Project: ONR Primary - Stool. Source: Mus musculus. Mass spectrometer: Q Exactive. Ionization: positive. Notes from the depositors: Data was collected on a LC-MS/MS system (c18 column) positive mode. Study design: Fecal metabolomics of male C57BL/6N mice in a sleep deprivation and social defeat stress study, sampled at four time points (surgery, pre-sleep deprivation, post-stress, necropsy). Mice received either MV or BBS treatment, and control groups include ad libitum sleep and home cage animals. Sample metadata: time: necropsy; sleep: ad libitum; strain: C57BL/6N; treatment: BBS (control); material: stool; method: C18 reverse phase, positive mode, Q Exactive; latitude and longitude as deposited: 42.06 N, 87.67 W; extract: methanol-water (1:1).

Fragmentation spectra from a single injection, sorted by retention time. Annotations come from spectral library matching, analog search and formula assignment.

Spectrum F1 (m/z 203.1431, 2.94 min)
119.085   0.555 <C9H11+ (loss of C5H8O)>; 126.055   0.021; 133.064   0.037; 143.086   0.021
157.101   0.037; 159.117   1.000 <C12H15+ (loss of C2H4O)>; 160.120   0.045; 185.132   0.060 <C14H17+ (loss of H2O)>
203.143   0.382 <precursor>
The ion is C14H19O+. Confidence 0.99.

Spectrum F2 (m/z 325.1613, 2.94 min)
67.055   0.085 <C5H7+>; 75.050   0.055; 78.037   0.075; 81.069   0.055 <C6H9+>
84.081   0.077; 86.096   0.069; 93.070   0.062 <C7H9+>; 106.967   0.050
109.101   0.059 <C8H13+>; 133.101   0.059 <C10H13+ (loss of C5H13NaO6)>; 244.042   0.286; 263.161   1.000 <C14H24NaO3+ (loss of CH2O3)>
295.122   0.060; 307.152   0.269 <C15H24NaO5+ (loss of H2O)>; 325.164   0.390 <precursor>
Likely formula C15H26O6 ([M+Na]+, ion C15H26NaO6+). Confidence 0.91.

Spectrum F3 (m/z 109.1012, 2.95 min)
55.055   0.068 <C4H7+ (loss of C4H6)>; 67.054   1.000 <C5H7+ (loss of C3H6)>; 68.058   0.021; 69.070   0.031
77.999   0.020; 79.054   0.051 <C6H7+ (loss of C2H6)>; 81.070   0.316 <C6H9+ (loss of C2H4)>; 87.004   0.092
107.085   0.042; 109.101   0.841 <precursor>
The ion is C8H13+. Confidence 1.00.

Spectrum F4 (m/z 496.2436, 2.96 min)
72.081   0.054 <C4H10N+>; 84.081   0.043 <C5H10N+>; 121.065   0.055 <C8H9O+>; 134.072   0.043 <C9H10O+•>
147.044   0.045 <C9H7O2+>; 149.059   0.157 <C9H9O2+>; 175.039   0.185 <C10H7O3+>; 191.034   0.044 <C10H7O4+>
232.095   0.045; 268.073   0.062 <C16H12O4+•>; 281.081   0.030 <C17H13O4+>; 325.106   0.162 <C19H17O5+ (loss of C8H17N3O)>
350.105   0.039; 351.086   0.064 <C20H15O6+ (loss of C7H19N3)>; 408.142   0.430 <C23H22NO6+ (loss of C4H12N2)>; 409.147   0.037
425.173   0.037; 496.243   1.000 <precursor>
Likely formula C27H33N3O6 ([M+H]+, ion C27H34N3O6+). Confidence 0.95.
Candidates for C27H33N3O6 [M+H]+, with the chance of each: COc1ccc2cc1Oc1cc(cc(OC)c1O)C=CC(=O)NCCCCNCCCNC(=O)C=C2, p=0.07; COc1cc2ccc1Oc1cc(cc(OC)c1O)C=CC(=O)NCCCCNCCCNC(=O)C=C2 (in silico), p=0.05; COc1c2ccc(c1OC)Oc1cc(ccc1O)C=CC(=O)NCCCNCCCCNC(=O)C=C2, p=0.04; none of these, p=0.84

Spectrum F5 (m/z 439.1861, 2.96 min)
70.065   0.024; 72.081   0.313 <C4H10N+>; 98.060   0.030; 147.044   0.035
201.054   1.000 <C12H9O3+>; 202.056   0.030; 204.102   0.034; 256.060   0.795 <C14H10NO4+ (loss of C10H17NO2)>
257.063   0.036; 291.065   0.118 <C18H11O4+ (loss of C6H16N2O2)>; 297.111   0.027; 298.106   0.218 <C17H16NO4+ (loss of C7H11NO2)>
315.131   0.030; 323.090   0.580 <C19H15O5+ (loss of C5H12N2O)>; 324.094   0.036; 422.158   0.376 <C24H24NO6+ (loss of NH3)>
423.163   0.046; 439.185   0.754 <precursor>
Ion formula probably C24H27N2O6+. Confidence 0.88.

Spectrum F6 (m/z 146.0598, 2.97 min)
84.081   0.025; 91.054   0.071 <C7H7+ (loss of C2HNO)>; 105.070   0.038; 118.065   1.000 <C8H8N+ (loss of CO)>
119.068   0.042; 119.086   0.032; 122.019   0.119; 128.950   0.020
146.060   0.316 <precursor>
The ion is C9H8NO+. Class: Indoles and derivatives. Confidence 1.00.

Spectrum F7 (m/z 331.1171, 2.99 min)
123.044   0.150 <C7H7O2+>; 149.059   1.000 <C9H9O2+ (loss of C9H10O4)>; 150.063   0.045; 161.059   0.046 <C10H9O2+ (loss of C8H10O4)>
165.054   0.116 <C9H9O3+ (loss of C9H10O3)>; 280.072   0.020; 295.095   0.132 <C18H15O4+ (loss of 2 H2O)>; 313.105   0.154 <C18H17O5+ (loss of H2O)>
331.118   0.041 <precursor>
Likely formula C18H18O6 ([M+H]+, ion C18H19O6+). Class: Furanoid lignans. Confidence 0.99.
Candidates for C18H18O6 [M+H]+, with the chance of each: 3,4-bis[(3,4-dihydroxyphenyl)methyl]oxolan-2-one, O=C1OCC(Cc2ccc(O)c(O)c2)C1Cc1ccc(O)c(O)c1, p=0.13; O=C1OCC(Cc2cc(O)cc(O)c2)C1Cc1cc(O)cc(O)c1 (in silico), p=0.06; none of these, p=0.81

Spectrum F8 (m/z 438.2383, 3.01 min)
72.081   0.222 <C4H10N+>; 84.081   0.025; 147.044   0.867 <C9H7O2+>; 203.118   0.078 <C12H15N2O+>
204.102   1.000 <C12H14NO2+>; 205.105   0.031; 218.119   0.038; 221.130   0.074
274.193   0.067; 275.174   0.185 <C16H23N2O2+ (loss of C9H9NO2)>; 292.201   0.481 <C16H26N3O2+ (loss of C9H6O2)>; 292.231   0.022
293.205   0.030; 392.280   0.025; 438.239   0.336 <precursor>
Level 3: C25H31N3O4 | [M+H]+ | Dicoumaroyl Spermidine or isomer | O=C(C=Cc1ccc(O)cc1)NCCCCNCCCNC(=O)C=Cc1ccc(O)cc1. (Benzene and substituted derivatives)

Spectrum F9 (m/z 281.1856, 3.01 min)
53.974   0.041; 82.065   0.119 <C5H8N+ (loss of C10H17NO3)>; 84.081   1.000 <C5H10N+ (loss of C10H15NO3)>; 88.039   0.045 <C3H6NO2+ (loss of C12H19NO)>
126.004   0.049; 152.108   0.069; 217.170   0.956 <C14H21N2+ (loss of CH2O2 + H2O)>; 220.137   0.051
235.181   0.634 <C14H23N2O+ (loss of CH2O2)>; 281.186   0.346 <precursor>
Ion formula probably C15H25N2O3+. Confidence 0.62.

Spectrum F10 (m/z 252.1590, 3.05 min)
50.064   0.046; 62.938   0.046; 84.081   0.050 <C5H10N+ (loss of C9H12O3)>; 206.154   0.764 <C13H20NO+ (loss of CH2O2)>
234.148   0.556 <C14H20NO2+ (loss of H2O)>; 252.159   1.000 <precursor>
The ion is C14H22NO3+. Confidence 0.99.

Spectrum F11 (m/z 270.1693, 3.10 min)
84.081   0.161 <C5H10N+ (loss of C9H14O4)>; 86.096   0.038; 94.065   0.021; 110.060   0.065 <C6H8NO+ (loss of C8H16O3)>
110.096   0.025; 112.112   0.123 <C7H14N+ (loss of C7H10O4)>; 138.091   0.033; 154.086   0.033
156.101   0.033; 173.128   0.022; 206.153   0.029; 208.133   0.030
224.164   0.033; 227.211   0.025; 234.148   0.064 <C14H20NO2+ (loss of 2 H2O)>; 252.159   1.000 <C14H22NO3+ (loss of H2O)>
253.161   0.068; 270.169   0.763 <precursor>
The ion is C14H24NO4+. Confidence 1.00.
Candidates for C14H23NO4 [M+H]+, with the chance of each: O=C(O)CCCCCCCC(=O)C=CC=NCCO, p=0.14; CCCCCCCC(O)=C1C(=O)C(CCO)N=C1O (in silico), p=0.03; none of these, p=0.83

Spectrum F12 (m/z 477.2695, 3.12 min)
52.921   0.039; 65.920   0.037; 101.071   0.049 <C4H9N2O+>; 103.002   0.044 <C3H3O4+>
116.070   0.733 <C5H10NO2+>; 120.081   0.575 <C8H10N+>; 187.144   1.000 <C9H19N2O2+>; 208.064   0.048
215.139   0.528 <C10H19N2O3+>; 263.139   0.421 <C14H19N2O3+>
Likely formula C24H36N4O6 ([M+H]+, ion C24H37N4O6+). Confidence 0.96.
Candidates for C24H36N4O6 [M+H]+, with the chance of each: CCC(C)C(NC(=O)C(N)C(C)O)C(=O)NC(Cc1ccccc1)C(=O)N1CCCC1C(=O)O (in silico), p=0.19; CC(C)CC(NC(=O)C(N)C(C)O)C(=O)NC(Cc1ccccc1)C(=O)N1CCCC1C(=O)O (in silico), p=0.03; none of these, p=0.78

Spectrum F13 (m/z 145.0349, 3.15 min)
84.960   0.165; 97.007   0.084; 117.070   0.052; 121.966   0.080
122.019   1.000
No confident match or formula.

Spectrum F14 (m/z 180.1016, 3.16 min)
56.965   0.016; 81.033   0.015 <C5H5O+ (loss of C5H9NO)>; 91.913   0.020; 97.991   0.014
116.972   0.018; 120.080   0.130 <C8H10N+ (loss of C2H4O2)>; 121.089   0.108 <C8H11N+•>; 133.100   0.017
134.096   0.019 <C9H12N+ (loss of CH2O2)>; 136.112   0.028 <C9H14N+ (loss of CO2)>; 138.091   0.192 <C8H12NO+ (loss of C2H2O)>; 161.133   0.018
162.091   0.031 <C10H12NO+ (loss of H2O)>; 180.101   1.000 <precursor>
The ion is C10H14NO2+. Confidence 0.99.

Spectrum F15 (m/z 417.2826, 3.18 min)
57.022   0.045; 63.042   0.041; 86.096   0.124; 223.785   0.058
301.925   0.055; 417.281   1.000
No annotation.

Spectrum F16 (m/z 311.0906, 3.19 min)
107.049   0.083 <C7H7O+>; 145.064   0.038; 210.067   0.038; 211.075   0.078 <C14H11O2+ (loss of C4H4O3)>
219.080   0.065 <C16H11O+ (loss of C2H4O4)>; 221.096   0.042 <C16H13O+ (loss of C2H2O4)>; 237.090   0.048 <C16H13O2+ (loss of C2H2O3)>; 247.075   1.000 <C17H11O2+ (loss of CH2O2 + H2O)>
248.078   0.072; 249.090   0.040; 265.085   0.172 <C17H13O3+ (loss of CH2O2)>; 293.080   0.048 <C18H13O4+ (loss of H2O)>
311.090   0.838 <precursor>
Likely formula C18H14O5 ([M+H]+, ion C18H15O5+). Confidence 0.97.

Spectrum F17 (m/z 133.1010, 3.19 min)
55.055   0.032; 67.054   0.049 <C5H7+ (loss of C5H6)>; 79.054   0.046 <C6H7+ (loss of C4H6)>; 91.054   0.480 <C7H7+ (loss of C3H6)>
105.070   1.000 <C8H9+ (loss of C2H4)>; 106.073   0.047; 131.085   0.049; 133.101   0.774 <precursor>
The ion is C10H13+. Confidence 1.00.

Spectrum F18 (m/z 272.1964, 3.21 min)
67.054   0.009; 84.081   0.012 <C5H10N+ (loss of C8H16N2O3)>; 87.044   0.114 <C4H7O2+ (loss of C9H19N3O)>; 91.912   0.010
100.112   0.273 <C6H14N+ (loss of C7H12N2O3)>; 125.107   0.024 <C7H13N2+ (loss of C6H13NO3)>; 142.152   0.010; 145.100   0.016 <C11H13+ (loss of C2H13N3O3)>
146.091   0.017 <C5H12N3O2+ (loss of C8H14O)>; 159.080   0.012; 163.003   0.011; 254.186   0.206 <C13H24N3O2+ (loss of H2O)>
272.196   1.000 <precursor>
Ion formula probably C13H26N3O3+. Confidence 0.82.

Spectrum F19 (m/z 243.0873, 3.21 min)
172.086   0.211 <C10H10N3+ (loss of C2HNO2)>; 190.097   0.007; 197.131   0.006; 198.066   0.030 <C11H8N3O+ (loss of CH3NO)>
200.081   0.045 <C11H10N3O+ (loss of HNCO)>; 216.076   0.174 <C11H10N3O2+ (loss of HCN)>; 217.079   0.005; 218.092   0.013
243.087   1.000 <precursor>
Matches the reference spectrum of lumichrome. Formula C12H10N4O2, ion [M+H]+, structure Cc1cc2nc3[nH]c(=O)[nH]c(=O)c3nc2cc1C. Compound class: Organoheterocyclic compounds > Pteridines and derivatives.

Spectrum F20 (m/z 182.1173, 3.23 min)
55.055   0.046 <C4H7+ (loss of C6H9NO2)>; 69.070   0.109 <C5H9+ (loss of C5H7NO2)>; 72.045   0.041 <C3H6NO+ (loss of C7H10O)>; 84.044   0.199 <C4H6NO+ (loss of C6H10O)>
96.080   0.036; 98.060   0.181 <C5H8NO+ (loss of C5H8O)>; 98.096   0.032; 108.044   0.093 <C6H6NO+ (loss of C4H10O)>
114.055   0.255 <C5H8NO2+ (loss of C5H8)>; 122.060   0.072 <C7H8NO+ (loss of C3H8O)>; 122.096   0.067 <C8H12N+ (loss of C2H4O2)>; 126.055   1.000 <C6H8NO2+ (loss of C4H8)>
138.055   0.038; 139.063   0.057; 140.070   0.365 <C7H10NO2+ (loss of C3H6)>; 140.107   0.092 <C8H14NO+ (loss of C2H2O)>
164.106   0.071 <C10H14NO+ (loss of H2O)>; 182.117   0.726 <precursor>
The ion is C10H16NO2+. Confidence 1.00.
